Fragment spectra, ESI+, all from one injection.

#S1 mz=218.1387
peak 68.0498 / 17 C4H6N+ (C6H14O4 lost)
peak 72.0810 / 47 C4H10N+ (C6H10O4 lost)
peak 85.0285 / 29 C4H5O2+ (C6H15NO2 lost)
peak 101.0233 / 19 C4H5O3+ (C6H15NO lost)
peak 135.0804 / 15 C9H11O+ (CH9NO3 lost)
peak 154.0863 / 33 C8H12NO2+ (C2H8O2 lost)
peak 154.1226 / 100 C9H16NO+ (CH2O2 + H2O lost)
peak 172.0970 / 20 C8H14NO3+ (C2H6O lost)
peak 172.1332 / 90 C9H18NO2+ (CH2O2 lost)
peak 200.1279 / 22 C10H18NO3+ (H2O lost)
Annotation: The ion is C10H20NO4+. Class: Carboxylic acids and derivatives. Eluted at 58 s.

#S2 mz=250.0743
peak 61.0401 / 95
peak 70.0654 / 23 C4H8N+ (C5H8O5S lost)
peak 76.0217 / 21 C2H6NS+ (C7H10O5 lost)
peak 111.0440 / 17 C6H7O2+ (C3H9NO3S lost)
peak 112.0757 / 22 C6H10NO+ (C3H6O4S lost)
peak 118.0321 / 20 C4H8NOS+ (C5H8O4 lost)
peak 129.0546 / 100 C6H9O3+ (C3H7NO2S lost)
peak 144.0478 / 31 C6H10NOS+ (C3H6O4 lost)
peak 171.0652 / 20 C8H11O4+ (CH5NOS lost)
peak 204.0688 / 21 C8H14NO3S+ (CH2O2 lost)
Annotation: Likely formula C9H15NO5S ([M+H]+, ion C9H16NO5S+). Class: Carboxylic acids and derivatives. Eluted at 53 s.
Chance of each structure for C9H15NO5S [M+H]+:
CC(=O)NC(CSCC(C)C(=O)O)C(=O)O: 15%
3-[(2R)-2-acetamido-2-carboxyethyl]sulfanylbutanoic acid, CC(=O)NC(CSC(C)CC(=O)O)C(=O)O: 10%
something else: 75%

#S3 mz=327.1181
peak 85.0285 / 76 C4H5O2+
peak 120.0445 / 100 C7H6NO+
peak 132.0445 / 12 C8H6NO+ (C6H13NO6 lost)
peak 133.1012 / 17 C10H13+ (C4H6N2O7 lost)
peak 150.0550 / 19 C8H8NO2+ (C6H11NO5 lost)
peak 151.1119 / 38 C10H15O+ (C4H4N2O6 lost)
peak 152.0707 / 12 C8H10NO2+ (C6H9NO5 lost)
peak 165.0548 / 28 C9H9O3+ (C5H10N2O4 lost)
peak 195.0765 / 32 C9H11N2O3+ (C5H8O4 lost)
peak 198.0549 / 16 C12H8NO2+ (C2H11NO5 lost)
Annotation: Likely formula C14H18N2O7 ([M+H]+, ion C14H19N2O7+). Eluted at 63 s.

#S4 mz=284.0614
peak 74.0061 / 21 C2H4NS+
peak 84.0445 / 12 C4H6NO+
peak 100.0756 / 15 C5H10NO+ (C4H8O4S2 lost)
peak 130.0499 / 23 C5H8NO3+ (C4H10O2S2 lost)
peak 153.0039 / 41 C4H9O2S2+ (C5H9NO3 lost)
peak 162.0220 / 14 C5H8NO3S+ (C4H10O2S lost)
peak 196.0460 / 100 C6H14NO2S2+ (C3H4O3 lost)
peak 225.0250 / 38 C7H13O4S2+ (C2H5NO lost)
peak 238.0565 / 36 C8H16NO3S2+ (CH2O2 lost)
peak 242.0514 / 48 C7H16NO4S2+ (C2H2O lost)
Annotation: Likely formula C9H17NO5S2 ([M+H]+, ion C9H18NO5S2+). Class: Carboxylic acids and derivatives. Eluted at 38 s.
Chance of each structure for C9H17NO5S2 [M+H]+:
CC(=O)NC(CSCCCS(C)(=O)=O)C(=O)O (in silico): 13%
2-acetamido-3-(2-ethylsulfonylethylsulfanyl)propanoic acid, CCS(=O)(=O)CCSCC(NC(C)=O)C(=O)O: 6%
something else: 81%

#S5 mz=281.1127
peak 70.0290 / 30 C3H4NO+
peak 74.0239 / 9 C2H4NO2+
peak 84.0445 / 6 C4H6NO+ (C9H11NO4 lost)
peak 107.0491 / 6 C7H7O+ (C6H10N2O4 lost)
peak 120.0808 / 100 C8H10N+ (C5H7NO5 lost)
peak 121.0842 / 5
peak 130.0499 / 26 C5H8NO3+ (C8H9NO2 lost)
peak 166.0862 / 38 C9H12NO2+ (C4H5NO3 lost)
peak 235.1077 / 34 C12H15N2O3+ (CH2O2 lost)
peak 281.1126 / 10 C13H17N2O5+ (precursor)
Annotation: The ion is C13H17N2O5+. Eluted at 53 s.

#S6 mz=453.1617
peak 70.0290 / 32 C3H4NO+
peak 120.0808 / 100 C8H10N+
peak 127.0502 / 44 C5H7N2O2+
peak 136.0757 / 32 C8H10NO+
peak 145.0606 / 49 C5H9N2O3+
peak 166.0863 / 87 C9H12NO2+
peak 173.0557 / 98 C6H9N2O4+
peak 188.0706 / 76 C11H10NO2+
peak 277.1541 / 62 C15H21N2O3+ (C4H4N2O6 lost)
peak 288.0825 / 63 C10H14N3O7+ (C9H11NO2 lost)
Annotation: Likely formula C19H24N4O9 ([M+H]+, ion C19H25N4O9+). Eluted at 57 s.
Chance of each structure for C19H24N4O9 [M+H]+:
NCC(=O)NC(CC(=O)O)C(=O)NC(CC(=O)O)C(=O)NC(Cc1ccccc1)C(=O)O (in silico): 7%
NC(CC(=O)O)C(=O)NCC(=O)NC(CC(=O)O)C(=O)NC(Cc1ccccc1)C(=O)O (in silico): 4%
something else: 89%

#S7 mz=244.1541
peak 60.0812 / 5 C3H10N+ (C9H12O4 lost)
peak 72.0810 / 7 C4H10N+ (C8H12O4 lost)
peak 83.0493 / 14 C5H7O+ (C7H15NO3 lost)
peak 84.0809 / 17 C5H10N+ (C7H12O4 lost)
peak 85.0285 / 100 C4H5O2+ (C8H17NO2 lost)
peak 98.0965 / 6 C6H12N+ (C6H10O4 lost)
peak 101.0597 / 5 C5H9O2+ (C7H13NO2 lost)
peak 131.0525 / 5
peak 185.0809 / 26 C9H13O4+ (C3H9N lost)
peak 244.1543 / 22 C12H22NO4+ (precursor)
Annotation: Level 3: CAR 5:1 | C12H21NO4 | [M+H]+. Double-bond position and branching are not determined. Eluted at 62 s.

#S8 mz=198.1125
peak 70.0654 / 27 C4H8N+ (C6H8O3 lost)
peak 81.0336 / 15 C5H5O+ (C5H11NO2 lost)
peak 84.0445 / 14 C4H6NO+ (C6H10O2 lost)
peak 86.0964 / 12 C5H12N+ (C5H4O3 lost)
peak 135.0805 / 13 C9H11O+ (CH5NO2 lost)
peak 140.0706 / 36 C7H10NO2+ (C3H6O lost)
peak 151.0868 / 16
peak 152.1070 / 15 C9H14NO+ (CH2O2 lost)
peak 180.1018 / 100 C10H14NO2+ (H2O lost)
peak 198.1115 / 43 C10H16NO3+ (precursor)
Annotation: The ion is C10H16NO3+. Eluted at 62 s.

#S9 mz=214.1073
peak 70.0654 / 79 C4H8N+ (C6H8O4 lost)
peak 87.0440 / 25 C4H7O2+ (C6H9NO2 lost)
peak 98.0600 / 41 C5H8NO+ (C5H8O3 lost)
peak 135.0915 / 30
peak 150.0914 / 85 C9H12NO+ (CH2O2 + H2O lost)
peak 177.1022 / 47
peak 178.0862 / 26 C10H12NO2+ (2 H2O lost)
peak 195.1126 / 29
peak 196.0968 / 100 C10H14NO3+ (H2O lost)
peak 214.1072 / 62 C10H16NO4+ (precursor)
Annotation: Likely formula C10H15NO4 ([M+H]+, ion C10H16NO4+). Eluted at 50 s.

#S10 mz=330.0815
peak 85.0285 / 23 C4H5O2+
peak 113.0233 / 11 C5H5O3+
peak 114.0662 / 17
peak 116.0705 / 7 C5H10NO2+
peak 131.0338 / 11 C5H7O4+ (C8H9NO5 lost)
peak 135.0918 / 10
peak 136.0393 / 100 C7H6NO2+ (C6H10O7 lost)
peak 141.0182 / 16 C6H5O4+ (C7H11NO5 lost)
peak 153.1022 / 23
peak 154.0499 / 73 C7H8NO3+ (C6H8O6 lost)
Annotation: Likely formula C13H15NO9 ([M+H]+, ion C13H16NO9+). Class: Organooxygen compounds. Eluted at 51 s.

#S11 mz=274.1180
peak 60.0812 / 5
peak 71.0493 / 10
peak 85.0284 / 21
peak 91.0541 / 8 C7H7+ (C7H9N3O3 lost)
peak 110.0712 / 100 C5H8N3+ (C9H8O3 lost)
peak 113.0595 / 27
peak 156.0767 / 49 C6H10N3O2+ (C8H6O lost)
peak 215.0911 / 6
peak 228.1130 / 19 C13H14N3O+ (CH2O2 lost)
peak 274.1178 / 17 C14H16N3O3+ (precursor)
Annotation: Level 3: C14H15N3O3 | [M+H]+ | O=C(Cc1ccccc1)NC(Cc1cnc[nH]1)C(=O)O or isomer. Eluted at 40 s.

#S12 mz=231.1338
peak 83.0604 / 12 C4H7N2+ (C6H12O4 lost)
peak 84.0444 / 22 C4H6NO+ (C6H13NO3 lost)
peak 85.0285 / 18 C4H5O2+ (C6H14N2O2 lost)
peak 86.0964 / 17 C5H12N+ (C5H7NO4 lost)
peak 107.0490 / 12 C7H7O+ (C3H12N2O3 lost)
peak 126.0912 / 20 C7H12NO+ (C3H7NO3 lost)
peak 129.0657 / 34 C5H9N2O2+ (C5H10O2 lost)
peak 130.0498 / 100 C5H8NO3+ (C5H11NO lost)
peak 147.0763 / 41 C5H11N2O3+ (C5H8O lost)
peak 185.1284 / 25 C9H17N2O2+ (CH2O2 lost)
Annotation: Likely formula C10H18N2O4 ([M+H]+, ion C10H19N2O4+). Class: Carboxylic acids and derivatives. Eluted at 47 s.
Chance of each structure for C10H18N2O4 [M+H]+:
valerylglutamine, CCCCC(=O)NC(CCC(N)=O)C(=O)O: 21%
isovalerylglutamine, CC(C)CC(=O)NC(CCC(N)=O)C(=O)O: 6%
something else: 73%

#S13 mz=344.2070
peak 85.0285 / 100 C4H5O2+
peak 105.0699 / 18 C8H9+
peak 114.0662 / 27
peak 132.0444 / 89 C8H6NO+
peak 133.0478 / 25
peak 133.1012 / 16 C10H13+
peak 150.0549 / 16 C8H8NO2+ (C9H22O4 lost)
peak 167.0680 / 28
peak 169.0496 / 18 C8H9O4+ (C9H21NO2 lost)
peak 344.2072 / 65 C17H30NO6+ (precursor)
Annotation: Level 3: CAR 10:2;O2 | C17H29NO6 | [M+H]+. Only the carbons, unsaturation and extra oxygens of the chain are known. Eluted at 55 s.

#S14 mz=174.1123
peak 61.0401 / 66
peak 69.0702 / 21 C5H9+ (C3H7NO3 lost)
peak 81.0700 / 27 C6H9+ (C2H7NO3 lost)
peak 86.0601 / 100 C4H8NO+ (C4H8O2 lost)
peak 109.0648 / 34 C7H9O+ (CH7NO2 lost)
peak 114.0913 / 92 C6H12NO+ (C2H4O2 lost)
peak 115.0754 / 49 C6H11O2+ (C2H5NO lost)
peak 127.0753 / 32 C7H11O2+ (CH5NO lost)
peak 137.0597 / 29
peak 155.0899 / 32
Annotation: Likely formula C8H15NO3 ([M+H]+, ion C8H16NO3+). Eluted at 58 s.

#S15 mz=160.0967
peak 57.0703 / 100 C4H9+ (C3H5NO3 lost)
peak 68.0498 / 52 C4H6N+ (C3H8O3 lost)
peak 72.0810 / 84 C4H10N+ (C3H4O3 lost)
peak 76.0395 / 98 C2H6NO2+ (C5H8O lost)
peak 85.0648 / 62 C5H9O+ (C2H5NO2 lost)
peak 114.0913 / 31 C6H12NO+ (CH2O2 lost)
peak 118.0861 / 23 C5H12NO2+ (C2H2O lost)
peak 132.0807 / 22
peak 132.9694 / 33
peak 142.0862 / 24 C7H12NO2+ (H2O lost)
Annotation: Likely formula C7H13NO3 ([M+H]+, ion C7H14NO3+). Class: Carboxylic acids and derivatives. Eluted at 59 s.
Chance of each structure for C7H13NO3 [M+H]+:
Gly-C5:0, CCCCC(=O)NCC(=O)O: 11%
something else: 89%

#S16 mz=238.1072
peak 84.0444 / 17 C4H6NO+ (C8H10O3 lost)
peak 84.0808 / 29 C5H10N+ (C7H6O4 lost)
peak 108.0443 / 19 C6H6NO+ (C6H10O3 lost)
peak 109.0284 / 16 C6H5O2+ (C6H11NO2 lost)
peak 130.0498 / 27 C5H8NO3+ (C7H8O lost)
peak 146.0964 / 47 C10H12N+ (C2H4O4 lost)
peak 148.1119 / 55 C10H14N+ (C2H2O4 lost)
peak 175.1228 / 43
peak 192.1018 / 100 C11H14NO2+ (CH2O2 lost)
peak 238.1063 / 17 C12H16NO4+ (precursor)
Annotation: Likely formula C12H15NO4 ([M+H]+, ion C12H16NO4+). Class: Carboxylic acids and derivatives. Eluted at 36 s.

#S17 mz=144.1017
peak 55.0547 / 8 C4H7+ (C3H7NO2 lost)
peak 69.0337 / 6 C4H5O+ (C3H9NO lost)
peak 71.0494 / 5 C4H7O+ (C3H7NO lost)
peak 84.9597 / 7
peak 85.0648 / 6 C5H9O+ (C2H5NO lost)
peak 98.0600 / 21 C5H8NO+ (C2H6O lost)
peak 98.0964 / 47 C6H12N+ (CH2O2 lost)
peak 99.0440 / 6 C5H7O2+ (C2H7N lost)
peak 126.0913 / 31 C7H12NO+ (H2O lost)
peak 144.1019 / 100 C7H14NO2+ (precursor)
Annotation: The ion is C7H14NO2+. Eluted at 46 s.

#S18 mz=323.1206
peak 61.0401 / 11
peak 70.0654 / 8 C4H8N+
peak 85.0285 / 8 C4H5O2+
peak 114.0661 / 10
peak 123.0528 / 8 C4H8N2NaO+
peak 147.0550 / 10 C8H7N2O+ (C5H13NaO5 lost)
peak 152.0316 / 14 C5H7NNaO3+ (C8H13NO3 lost)
peak 195.0628 / 10 C8H12NaO4+ (C5H8N2O2 lost)
peak 306.0940 / 19 C13H17NNaO6+ (NH3 lost)
peak 323.1212 / 100 C13H20N2NaO6+ (precursor)
Annotation: Likely formula C13H20N2O6 ([M+Na]+, ion C13H20N2NaO6+). Class: Carboxylic acids and derivatives. Eluted at 47 s.

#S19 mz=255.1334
peak 72.0810 / 11 C4H10N+ (C8H9NO4 lost)
peak 84.0444 / 25 C4H6NO+ (C8H13NO3 lost)
peak 84.0808 / 17 C5H10N+ (C7H9NO4 lost)
peak 94.0651 / 9 C6H8N+ (C6H11NO4 lost)
peak 109.0284 / 34 C6H5O2+ (C6H14N2O2 lost)
peak 126.0549 / 12 C6H8NO2+ (C6H11NO2 lost)
peak 130.0499 / 65 C5H8NO3+ (C7H11NO lost)
peak 148.1120 / 86 C10H14N+ (C2H5NO4 lost)
peak 158.0964 / 17 C11H12N+ (CH7NO4 lost)
peak 175.1229 / 100 C11H15N2+ (CH4O4 lost)
Annotation: Likely formula C12H18N2O4 ([M+H]+, ion C12H19N2O4+). Class: Carboxylic acids and derivatives. Eluted at 37 s.
Chance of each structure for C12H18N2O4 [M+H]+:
pyrraline, NC(CCCCn1c(C=O)ccc1CO)C(=O)O: 21%
CCC=CC=CC(=O)NC(CCC(N)=O)C(=O)O (in silico): 3%
something else: 76%

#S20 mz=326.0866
peak 69.0701 / 5 C5H9+
peak 85.0284 / 7 C4H5O2+
peak 115.0753 / 22 C6H11O2+
peak 132.0443 / 100 C8H6NO+ (C6H10O7 lost)
peak 133.0478 / 4
peak 133.0857 / 5
peak 150.0549 / 9 C8H8NO2+ (C6H8O6 lost)
peak 151.0366 / 4
peak 211.1053 / 5
peak 213.0480 / 8
Annotation: The ion is C14H16NO8+. Class: Organooxygen compounds. Eluted at 42 s.

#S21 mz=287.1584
peak 84.0444 / 39 C4H6NO+
peak 85.0285 / 39 C4H5O2+
peak 95.0855 / 28 C7H11+ (C6H12N2O5 lost)
peak 99.0803 / 45 C6H11O+ (C7H12N2O4 lost)
peak 123.0440 / 69 C7H7O2+ (C6H16N2O3 lost)
peak 123.0803 / 31 C8H11O+ (C5H12N2O4 lost)
peak 130.0498 / 100 C5H8NO3+ (C8H15NO2 lost)
peak 141.1021 / 57 C7H13N2O+ (C6H10O4 lost)
peak 147.0764 / 43 C5H11N2O3+ (C8H12O2 lost)
peak 211.1079 / 81 C10H15N2O3+ (C3H8O2 lost)
Annotation: Likely formula C13H22N2O5 ([M+H]+, ion C13H23N2O5+). Class: Carboxylic acids and derivatives. Eluted at 43 s.

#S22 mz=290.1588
peak 60.0812 / 18 C3H10N+
peak 84.0809 / 10 C5H10N+
peak 85.0285 / 100 C4H5O2+
peak 101.0233 / 26 C4H5O3+ (C9H19NO3 lost)
peak 122.0270 / 43
peak 127.0390 / 65 C6H7O3+ (C7H17NO3 lost)
peak 129.0546 / 40 C6H9O3+ (C7H15NO3 lost)
peak 164.0378 / 16
peak 231.0863 / 11 C10H15O6+ (C3H9N lost)
peak 290.1602 / 69 C13H24NO6+ (precursor)
Annotation: [M+H]+ of CAR 6:1;O2, C13H23NO6 (rule-based lipid annotation). Eluted at 63 s.

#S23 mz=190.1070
peak 55.0183 / 9 C3H3O+ (C5H13NO3 lost)
peak 69.0701 / 82 C5H9+ (C3H7NO4 lost)
peak 76.0217 / 29
peak 76.0395 / 100 C2H6NO2+ (C6H10O2 lost)
peak 84.0808 / 9 C5H10N+ (C3H6O4 lost)
peak 97.0647 / 34 C6H9O+ (C2H7NO3 lost)
peak 126.0913 / 9 C7H12NO+ (CH2O2 + H2O lost)
peak 130.0498 / 8 C5H8NO3+ (C3H8O lost)
peak 162.0548 / 8
peak 172.0967 / 16 C8H14NO3+ (H2O lost)
Annotation: The ion is C8H16NO4+. Class: Carboxylic acids and derivatives. Eluted at 39 s.

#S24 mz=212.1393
peak 69.0702 / 6 C5H9+ (C5H9N3O2 lost)
peak 70.0654 / 5 C4H8N+ (C6H10N2O2 lost)
peak 99.0804 / 75 C6H11O+ (C4H7N3O lost)
peak 114.0662 / 100 C4H8N3O+ (C6H10O lost)
peak 170.0798 / 8
peak 177.1022 / 6 C10H13N2O+ (H2O + NH3 lost)
peak 180.1131 / 7 C9H14N3O+ (CH4O lost)
peak 185.1032 / 22
peak 195.1127 / 4 C10H15N2O2+ (NH3 lost)
peak 212.1395 / 8 C10H18N3O2+ (precursor)
Annotation: The ion is C10H18N3O2+. Eluted at 35 s.

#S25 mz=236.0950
peak 84.0444 / 36 C4H6NO+ (C5H12O3S lost)
peak 88.0393 / 27 C3H6NO2+ (C6H12O2S lost)
peak 105.0005 / 29 C3H5O2S+ (C6H13NO2 lost)
peak 121.0283 / 23 C7H5O2+ (C2H13NO2S lost)
peak 122.0269 / 44 C3H8NO2S+ (C6H10O2 lost)
peak 130.0498 / 100 C5H8NO3+ (C4H10OS lost)
peak 131.0525 / 68 C6H11OS+ (C3H7NO3 lost)
peak 162.0221 / 23 C5H8NO3S+ (C4H10O lost)
peak 177.0580 / 64 C7H13O3S+ (C2H5NO lost)
peak 190.0851 / 30
Annotation: Likely formula C9H17NO4S ([M+H]+, ion C9H18NO4S+). Class: Carboxylic acids and derivatives. Eluted at 53 s.
Chance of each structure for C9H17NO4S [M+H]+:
2-acetamido-3-(4-hydroxybutan-2-ylsulfanyl)propanoic acid, CC(=O)NC(CSC(C)CCO)C(=O)O: 12%
CC(=O)NC(CSCC(C)CO)C(=O)O: 5%
something else: 83%

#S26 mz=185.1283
peak 98.0600 / 7 C5H8NO+ (C4H9NO lost)
peak 100.0756 / 7 C5H10NO+ (C4H7NO lost)
peak 125.0233 / 3
peak 125.1073 / 25 C7H13N2+ (C2H4O2 lost)
peak 126.0912 / 100 C7H12NO+ (C2H5NO lost)
peak 127.0947 / 4
peak 143.1178 / 13 C7H15N2O+ (C2H2O lost)
peak 166.0861 / 2
peak 167.1179 / 1
peak 185.1283 / 16 C9H17N2O2+ (precursor)
Annotation: The ion is C9H17N2O2+. Class: Pyrrolidines. Eluted at 36 s.

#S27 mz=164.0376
peak 76.0217 / 51 C2H6NS+ (C3H4O3 lost)
peak 84.9597 / 5
peak 91.0542 / 7
peak 100.0756 / 12
peak 105.0004 / 15 C3H5O2S+ (C2H5NO lost)
peak 118.0321 / 8 C4H8NOS+ (CH2O2 lost)
peak 122.0270 / 100 C3H8NO2S+ (C2H2O lost)
peak 123.0440 / 11
peak 135.0803 / 5
peak 147.0465 / 8
Annotation: C5H9NO3S, [M+H]+: N-acetyl-l-cysteine or an isomer (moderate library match). C(=O)(O)C(CS)NC(C)=O. Class: Carboxylic acids and derivatives. Eluted at 47 s.

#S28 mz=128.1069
peak 55.0547 / 19 C4H7+ (C3H7NO lost)
peak 69.0338 / 29 C4H5O+ (C3H9N lost)
peak 81.0700 / 19 C6H9+ (CH5NO lost)
peak 82.0652 / 24 C5H8N+ (C2H6O lost)
peak 83.0493 / 18 C5H7O+ (C2H7N lost)
peak 83.0604 / 25
peak 84.0808 / 25 C5H10N+ (C2H4O lost)
peak 85.0649 / 21 C5H9O+ (C2H5N lost)
peak 86.0601 / 14 C4H8NO+ (C3H6 lost)
peak 128.1069 / 100 C7H14NO+ (precursor)
Annotation: The ion is C7H14NO+. Eluted at 58 s.

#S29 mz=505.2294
peak 84.0444 / 60 C4H6NO+
peak 129.0658 / 50 C5H9N2O2+
peak 130.0498 / 73 C5H8NO3+
peak 137.0597 / 75 C8H9O2+
peak 154.0863 / 38 C8H12NO2+
peak 172.0968 / 100 C8H14NO3+
peak 188.0706 / 61 C11H10NO2+
peak 265.1179 / 38 C13H17N2O4+
peak 283.1283 / 52 C13H19N2O5+
peak 301.1386 / 78 C13H21N2O6+
Annotation: Likely formula C24H32N4O8 ([M+H]+, ion C24H33N4O8+). Class: Carboxylic acids and derivatives. Eluted at 52 s.

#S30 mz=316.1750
peak 85.0285 / 48 C4H5O2+
peak 100.0757 / 89 C5H10NO+
peak 114.0662 / 22
peak 137.0597 / 57 C8H9O2+ (C7H17NO4 lost)
peak 153.0546 / 28 C8H9O3+ (C7H17NO3 lost)
peak 154.0863 / 19 C8H12NO2+ (C7H14O4 lost)
peak 155.0703 / 22 C8H11O3+ (C7H15NO3 lost)
peak 173.0808 / 31 C8H13O4+ (C7H13NO2 lost)
peak 195.0651 / 23
peak 316.1754 / 100 C15H26NO6+ (precursor)
Annotation: Lipid: CAR 8:2;O2 (C15H25NO6, [M+H]+). Eluted at 35 s.

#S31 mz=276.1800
peak 60.0813 / 11 C3H10N+
peak 69.0702 / 7 C5H9+
peak 85.0285 / 100 C4H5O2+ (C9H21NO3 lost)
peak 103.0390 / 9 C4H7O3+ (C9H19NO2 lost)
peak 115.0754 / 12 C6H11O2+ (C7H15NO3 lost)
peak 128.0706 / 14 C6H10NO2+ (C7H16O3 lost)
peak 145.0496 / 10 C6H9O4+ (C7H17NO lost)
peak 217.1075 / 8 C10H17O5+ (C3H9N lost)
peak 231.1129 / 7
peak 276.1803 / 59 C13H26NO5+ (precursor)
Annotation: Fragments are those of a acylcarnitine. Mass fits CAR 6:0;O, C13H25NO5, as [M+H]+. Eluted at 61 s.

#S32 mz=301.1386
peak 81.0700 / 38 C6H9+
peak 84.0445 / 87 C4H6NO+
peak 85.0285 / 95 C4H5O2+
peak 109.0648 / 46 C7H9O+ (C6H12N2O5 lost)
peak 127.0753 / 38 C7H11O2+ (C6H10N2O4 lost)
peak 129.0658 / 53 C5H9N2O2+ (C8H12O4 lost)
peak 130.0499 / 93 C5H8NO3+ (C8H13NO3 lost)
peak 137.0596 / 100 C8H9O2+ (C5H12N2O4 lost)
peak 154.0862 / 45 C8H12NO2+ (C5H9NO4 lost)
peak 172.0968 / 83 C8H14NO3+ (C5H7NO3 lost)
Annotation: The ion is C13H21N2O6+. Class: Carboxylic acids and derivatives. Eluted at 56 s.

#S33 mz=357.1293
peak 70.0291 / 11 C3H4NO+
peak 132.0445 / 21 C8H6NO+
peak 163.0867 / 8 C9H11N2O+ (C6H10O7 lost)
peak 164.0707 / 100 C9H10NO2+ (C6H11NO6 lost)
peak 176.0704 / 8 C10H10NO2+ (C5H11NO6 lost)
peak 181.0973 / 8 C9H13N2O2+ (C6H8O6 lost)
peak 188.0705 / 10 C11H10NO2+ (C4H11NO6 lost)
peak 226.0826 / 11 C11H14O5+•
peak 229.0736 / 10 C13H11NO3+•
peak 294.1446 / 21
Annotation: Likely formula C15H17NO8 ([M+NH4]+, ion C15H21N2O8+). Eluted at 63 s.
Chance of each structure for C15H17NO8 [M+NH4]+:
6-Hydroxy-5-methoxyindole glucuronide, COc1cc2cc[nH]c2cc1OC1OC(C(=O)O)C(O)C(O)C1O: 10%
5-Hydroxy-6-methoxyindole glucuronide, COc1cc2[nH]ccc2cc1OC1OC(C(=O)O)C(O)C(O)C1O: 4%
something else: 86%

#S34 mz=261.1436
peak 76.0758 / 49
peak 84.0444 / 37 C4H6NO+ (C7H15NO4 lost)
peak 86.0964 / 100 C5H12N+ (C6H9NO5 lost)
peak 98.0599 / 9
peak 130.0497 / 21 C5H8NO3+ (C6H13NO2 lost)
peak 132.0654 / 10
peak 132.1018 / 55 C6H14NO2+ (C5H7NO3 lost)
peak 198.1122 / 15 C10H16NO3+ (CH5NO2 lost)
peak 202.0530 / 7
peak 244.1177 / 10 C11H18NO5+ (NH3 lost)
Annotation: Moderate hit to gamma-Glutamylleucine, CC(C)CC(NC(=O)CCC(N)C(=O)O)C(=O)O; C11H20N2O5 as [M+H]+. The formula is firmer than the structure. Belongs to Organic acids and derivatives / Carboxylic acids and derivatives. Eluted at 40 s.

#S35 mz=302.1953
peak 60.0812 / 15 C3H10N+
peak 81.0700 / 14 C6H9+
peak 84.0444 / 6 C4H6NO+
peak 85.0284 / 100 C4H5O2+
peak 95.0854 / 22 C7H11+
peak 103.0389 / 12 C4H7O3+ (C11H21NO2 lost)
peak 123.0803 / 24 C8H11O+ (C7H17NO4 lost)
peak 130.0499 / 6 C5H8NO3+ (C10H20O2 lost)
peak 141.0909 / 11 C8H13O2+ (C7H15NO3 lost)
peak 302.1946 / 60 C15H28NO5+ (precursor)
Annotation: Fragments are those of a acylcarnitine. Mass fits CAR 8:1;O, C15H27NO5, as [M+H]+. Eluted at 48 s.

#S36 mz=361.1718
peak 70.0290 / 44 C3H4NO+
peak 81.0336 / 100 C5H5O+
peak 86.0965 / 96 C5H12N+
peak 114.0662 / 39 C4H8N3O+
peak 132.1018 / 35 C6H14NO2+
peak 157.0608 / 36 C6H9N2O3+
peak 176.0707 / 53 C10H10NO2+ (C4H15N3O5 lost)
peak 185.0557 / 67 C7H9N2O4+ (C7H16N2O3 lost)
peak 207.1106 / 55
peak 230.0770 / 50 C8H12N3O5+ (C6H13NO2 lost)
Annotation: Likely formula C14H24N4O7 ([M+H]+, ion C14H25N4O7+). Eluted at 37 s.

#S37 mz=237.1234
peak 84.0808 / 21 C5H10N+ (C7H7NO3 lost)
peak 94.0651 / 12 C6H8N+ (C6H9NO3 lost)
peak 108.0443 / 7 C6H6NO+ (C6H11NO2 lost)
peak 146.0963 / 7 C10H12N+ (C2H5NO3 lost)
peak 148.1120 / 100 C10H14N+ (C2H3NO3 lost)
peak 158.0965 / 19 C11H12N+ (CH5NO3 lost)
peak 175.1230 / 93 C11H15N2+ (CH2O3 lost)
peak 176.1069 / 7 C11H14NO+ (CH3NO2 lost)
peak 192.1018 / 12 C11H14NO2+ (CH3NO lost)
peak 237.1233 / 10 C12H17N2O3+ (precursor)
Annotation: The ion is C12H17N2O3+. Eluted at 37 s.

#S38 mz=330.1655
peak 60.0448 / 29 C2H6NO+
peak 84.0445 / 21 C4H6NO+
peak 86.0965 / 56 C5H12N+
peak 88.0393 / 11 C3H6NO2+
peak 106.0499 / 100 C3H8NO3+
peak 129.0658 / 7 C5H9N2O2+
peak 141.0658 / 6 C6H9N2O2+ (C8H15NO4 lost)
peak 197.1284 / 54 C10H17N2O2+ (C4H7NO4 lost)
peak 225.1234 / 9 C11H17N2O3+ (C3H7NO3 lost)
peak 312.1547 / 7 C14H22N3O5+ (H2O lost)
Annotation: The ion is C14H24N3O6+. Class: Carboxylic acids and derivatives. Eluted at 61 s.
Chance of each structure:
Glu-Leu-Ser, CC(C)CC(NC(=O)C(N)CCC(=O)O)C(=O)NC(CO)C(=O)O as [M+H-H2O]+: 12%
CC(C)CC(NC(=O)C1CCC(=O)N1)C(=O)NC(CO)C(=O)O as [M+H]+ (in silico): 7%
Glu-Ile-Ser, CCC(C)C(NC(=O)C(N)CCC(=O)O)C(=O)NC(CO)C(=O)O as [M+H-H2O]+: 4%
something else: 77%

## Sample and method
Organism or sample type: Homo sapiens
MS platform: Q Exactive
Preparation in this study: Urine analyzed by C18 reversed-phase UHPLC on a Q Exactive mass spectrometer in positive ionization mode.
Study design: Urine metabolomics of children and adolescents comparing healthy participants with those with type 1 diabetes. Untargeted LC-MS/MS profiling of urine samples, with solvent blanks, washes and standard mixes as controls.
This injection: material: urine; clinical group: healthy; method: C18 RP-UHPLC positive mode, Q Exactive
Study: SEED Grants - - Urine
Keywords: GNPS, Urine, SEED Grants, Metabolomics
